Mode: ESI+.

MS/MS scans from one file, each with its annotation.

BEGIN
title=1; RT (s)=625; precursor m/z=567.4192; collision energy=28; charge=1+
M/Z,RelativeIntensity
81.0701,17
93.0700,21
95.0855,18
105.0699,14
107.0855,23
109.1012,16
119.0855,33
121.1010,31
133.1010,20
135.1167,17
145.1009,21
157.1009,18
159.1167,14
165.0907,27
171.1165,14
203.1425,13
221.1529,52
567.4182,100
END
The ion is C40H55O2+.
Assigned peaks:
- 81.0701: C6H9+
- 93.0700: C7H9+
- 95.0855: C7H11+
- 105.0699: C8H9+
- 107.0855: C8H11+
- 109.1012: C8H13+
- 119.0855: C9H11+
- 121.1010: C9H13+
- 133.1010: C10H13+
- 135.1167: C10H15+
- 145.1009: C11H13+
- 157.1009: C12H13+
- 159.1167: C12H15+
- 165.0907: C10H13O2+
- 171.1165: C13H15+
- 203.1425: C14H19O+
- 221.1529: C14H21O2+
- 567.4182: precursor

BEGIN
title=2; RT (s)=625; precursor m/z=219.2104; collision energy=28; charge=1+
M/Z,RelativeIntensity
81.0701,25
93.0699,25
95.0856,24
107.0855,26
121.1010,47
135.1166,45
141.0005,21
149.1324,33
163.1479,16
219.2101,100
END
The ion is C16H27+.
Assigned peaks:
- 81.0701: C6H9+
- 93.0699: C7H9+
- 95.0856: C7H11+
- 107.0855: C8H11+
- 121.1010: C9H13+ (C7H14 lost)
- 135.1166: C10H15+ (C6H12 lost)
- 149.1324: C11H17+ (C5H10 lost)
- 163.1479: C12H19+ (C4H8 lost)
- 219.2101: precursor

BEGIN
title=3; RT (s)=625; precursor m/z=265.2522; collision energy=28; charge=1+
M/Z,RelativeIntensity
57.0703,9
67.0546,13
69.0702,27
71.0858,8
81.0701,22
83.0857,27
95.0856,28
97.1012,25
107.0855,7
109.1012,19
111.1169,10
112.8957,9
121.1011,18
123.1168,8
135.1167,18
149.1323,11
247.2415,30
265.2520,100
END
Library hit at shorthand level: FA 18:1 | C18H34O2 | [M+H-H2O]+. (fatty acid).
Assigned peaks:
- 57.0703: C4H9+
- 67.0546: C5H7+
- 69.0702: C5H9+
- 71.0858: C5H11+
- 81.0701: C6H9+
- 83.0857: C6H11+
- 95.0856: C7H11+
- 97.1012: C7H13+
- 107.0855: C8H11+
- 109.1012: C8H13+
- 111.1169: C8H15+
- 121.1011: C9H13+
- 123.1168: C9H15+
- 135.1167: C10H15+
- 149.1323: C11H17+
- 247.2415: C18H31+ (H2O lost)
- 265.2520: precursor

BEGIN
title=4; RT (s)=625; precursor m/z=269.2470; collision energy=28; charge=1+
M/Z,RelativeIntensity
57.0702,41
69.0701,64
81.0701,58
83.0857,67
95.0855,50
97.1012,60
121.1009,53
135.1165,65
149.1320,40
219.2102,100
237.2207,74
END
The ion is C17H33O2+. Likely class: Fatty Acyls.
Possible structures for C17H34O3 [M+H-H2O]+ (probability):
- methyl 7-hydroxyhexadecanoate, CCCCCCCCCC(O)CCCCCC(=O)OC, p=0.07
- methyl 10-hydroxyhexadecanoate, CCCCCCC(O)CCCCCCCCC(=O)OC, p=0.07
- methyl 8-hydroxyhexadecanoate, CCCCCCCCC(O)CCCCCCC(=O)OC, p=0.06
- methyl 6-hydroxyhexadecanoate, CCCCCCCCCCC(O)CCCCC(=O)OC, p=0.05
- methyl 9-hydroxyhexadecanoate, CCCCCCCC(O)CCCCCCCC(=O)OC, p=0.03
- something else, p=0.72
Assigned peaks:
- 57.0702: C4H9+
- 69.0701: C5H9+
- 81.0701: C6H9+
- 83.0857: C6H11+
- 95.0855: C7H11+
- 97.1012: C7H13+
- 121.1009: C9H13+
- 135.1165: C10H15+
- 219.2102: C16H27+ (CH6O2 lost)
- 237.2207: C16H29O+ (CH4O lost)

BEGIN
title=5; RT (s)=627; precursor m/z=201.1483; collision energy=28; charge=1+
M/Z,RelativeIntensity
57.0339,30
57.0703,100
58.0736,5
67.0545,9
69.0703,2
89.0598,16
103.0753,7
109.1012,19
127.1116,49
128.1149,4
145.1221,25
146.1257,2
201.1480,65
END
The ion is C11H21O3+.
Assigned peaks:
- 57.0339: C3H5O+
- 57.0703: C4H9+
- 67.0545: C5H7+
- 103.0753: C5H11O2+ (C6H10O lost)
- 109.1012: C8H13+ (C3H8O3 lost)
- 127.1116: C8H15O+ (C3H6O2 lost)
- 145.1221: C8H17O2+ (C3H4O lost)
- 201.1480: precursor

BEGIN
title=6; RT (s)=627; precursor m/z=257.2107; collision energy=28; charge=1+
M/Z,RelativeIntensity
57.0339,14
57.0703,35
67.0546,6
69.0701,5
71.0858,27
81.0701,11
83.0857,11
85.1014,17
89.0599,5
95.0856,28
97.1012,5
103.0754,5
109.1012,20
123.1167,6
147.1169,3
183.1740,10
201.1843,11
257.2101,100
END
The ion is C15H29O3+. Likely class: Glycerolipids.
Assigned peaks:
- 57.0339: C3H5O+
- 57.0703: C4H9+
- 67.0546: C5H7+
- 69.0701: C5H9+
- 71.0858: C5H11+
- 81.0701: C6H9+
- 83.0857: C6H11+
- 85.1014: C6H13+
- 95.0856: C7H11+
- 97.1012: C7H13+
- 103.0754: C5H11O2+
- 109.1012: C8H13+
- 123.1167: C9H15+
- 183.1740: C12H23O+ (C3H6O2 lost)
- 201.1843: C12H25O2+ (C3H4O lost)
- 257.2101: precursor

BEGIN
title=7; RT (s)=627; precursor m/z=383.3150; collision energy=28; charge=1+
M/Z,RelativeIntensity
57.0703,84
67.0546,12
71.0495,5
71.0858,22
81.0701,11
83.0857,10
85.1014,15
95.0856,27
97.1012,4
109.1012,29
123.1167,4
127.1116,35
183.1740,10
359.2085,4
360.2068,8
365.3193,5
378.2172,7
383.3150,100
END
Tentative composition C23H43O4+.
Assigned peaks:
- 57.0703: C4H9+
- 67.0546: C5H7+
- 71.0495: C4H7O+
- 71.0858: C5H11+
- 81.0701: C6H9+
- 83.0857: C6H11+
- 85.1014: C6H13+
- 95.0856: C7H11+
- 97.1012: C7H13+
- 109.1012: C8H13+
- 123.1167: C9H15+
- 127.1116: C8H15O+
- 183.1740: C12H23O+
- 383.3150: precursor

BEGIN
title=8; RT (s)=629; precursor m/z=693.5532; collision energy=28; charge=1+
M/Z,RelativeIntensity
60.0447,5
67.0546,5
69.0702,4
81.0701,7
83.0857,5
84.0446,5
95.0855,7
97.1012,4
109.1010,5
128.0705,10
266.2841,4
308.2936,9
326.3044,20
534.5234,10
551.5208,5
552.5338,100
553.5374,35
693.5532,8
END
Likely formula C37H77N2O7P ([M+H]+, ion C37H78N2O7P+). Likely class: Organic phosphoric acids and derivatives.
Assigned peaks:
- 60.0447: C2H6NO+
- 67.0546: C5H7+
- 81.0701: C6H9+
- 83.0857: C6H11+
- 84.0446: C4H6NO+
- 95.0855: C7H11+
- 97.1012: C7H13+
- 109.1010: C8H13+
- 128.0705: C6H10NO2+
- 266.2841: C18H36N+
- 308.2936: C20H38NO+
- 326.3044: C20H40NO2+
- 534.5234: C35H68NO2+
- 552.5338: C35H70NO3+
- 693.5532: precursor

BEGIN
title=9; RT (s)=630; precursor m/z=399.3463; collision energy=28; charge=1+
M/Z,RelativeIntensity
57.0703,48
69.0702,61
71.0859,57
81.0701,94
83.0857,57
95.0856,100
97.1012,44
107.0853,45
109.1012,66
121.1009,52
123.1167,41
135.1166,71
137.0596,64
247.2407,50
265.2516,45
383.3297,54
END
Likely formula C24H46O4 ([M+H]+, ion C24H47O4+).
Possible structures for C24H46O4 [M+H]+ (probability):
- Dilauroyl peroxide, CCCCCCCCCCCC(=O)OOC(=O)CCCCCCCCCCC, p=0.07
- CCCCCCCCCCCCCCCCC(C)(O)CC1(C)OC(=O)CC1O, p=0.04
- something else, p=0.89
Assigned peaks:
- 57.0703: C4H9+
- 69.0702: C5H9+
- 71.0859: C5H11+
- 81.0701: C6H9+
- 83.0857: C6H11+
- 95.0856: C7H11+
- 97.1012: C7H13+
- 107.0853: C8H11+
- 109.1012: C8H13+
- 121.1009: C9H13+
- 123.1167: C9H15+
- 135.1166: C10H15+
- 137.0596: C8H9O2+
- 265.2516: C18H33O+

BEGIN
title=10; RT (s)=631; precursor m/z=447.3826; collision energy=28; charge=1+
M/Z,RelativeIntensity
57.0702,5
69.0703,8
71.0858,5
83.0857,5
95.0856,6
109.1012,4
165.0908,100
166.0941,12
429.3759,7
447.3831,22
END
Tentative composition C29H51O3+. Likely class: Prenol lipids.
Assigned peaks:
- 57.0702: C4H9+
- 69.0703: C5H9+
- 71.0858: C5H11+
- 83.0857: C6H11+
- 95.0856: C7H11+
- 109.1012: C8H13+
- 165.0908: C10H13O2+
- 447.3831: precursor

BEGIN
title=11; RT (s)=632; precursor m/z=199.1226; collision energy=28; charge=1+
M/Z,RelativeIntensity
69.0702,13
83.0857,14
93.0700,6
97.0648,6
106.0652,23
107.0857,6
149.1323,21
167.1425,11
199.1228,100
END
Likely formula C13H14N2 ([M+H]+, ion C13H15N2+).
Possible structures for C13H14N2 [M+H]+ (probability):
- 4,4-Methylenedianiline, Nc1ccc(Cc2ccc(N)cc2)cc1, p=0.30
- 3,3'-Diaminodiphenylmethane, Nc1cccc(Cc2cccc(N)c2)c1, p=0.03
- something else, p=0.67
Assigned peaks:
- 69.0702: C5H9+
- 83.0857: C6H11+
- 93.0700: C7H9+
- 106.0652: C7H8N+ (C6H7N lost)
- 107.0857: C8H11+ (C5H4N2 lost)
- 199.1228: precursor

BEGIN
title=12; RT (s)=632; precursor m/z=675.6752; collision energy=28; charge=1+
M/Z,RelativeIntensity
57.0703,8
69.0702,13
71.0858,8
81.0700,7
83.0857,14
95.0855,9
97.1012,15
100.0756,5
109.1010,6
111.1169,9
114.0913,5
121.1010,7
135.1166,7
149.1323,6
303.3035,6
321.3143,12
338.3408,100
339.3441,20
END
The ion is C44H87N2O2+. Likely class: Fatty Acyls.
Assigned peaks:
- 57.0703: C4H9+
- 69.0702: C5H9+
- 71.0858: C5H11+
- 81.0700: C6H9+
- 83.0857: C6H11+
- 95.0855: C7H11+
- 97.1012: C7H13+
- 100.0756: C5H10NO+
- 109.1010: C8H13+
- 111.1169: C8H15+
- 114.0913: C6H12NO+
- 121.1010: C9H13+
- 135.1166: C10H15+
- 149.1323: C11H17+
- 303.3035: C22H39+
- 321.3143: C22H41O+
- 338.3408: C22H44NO+
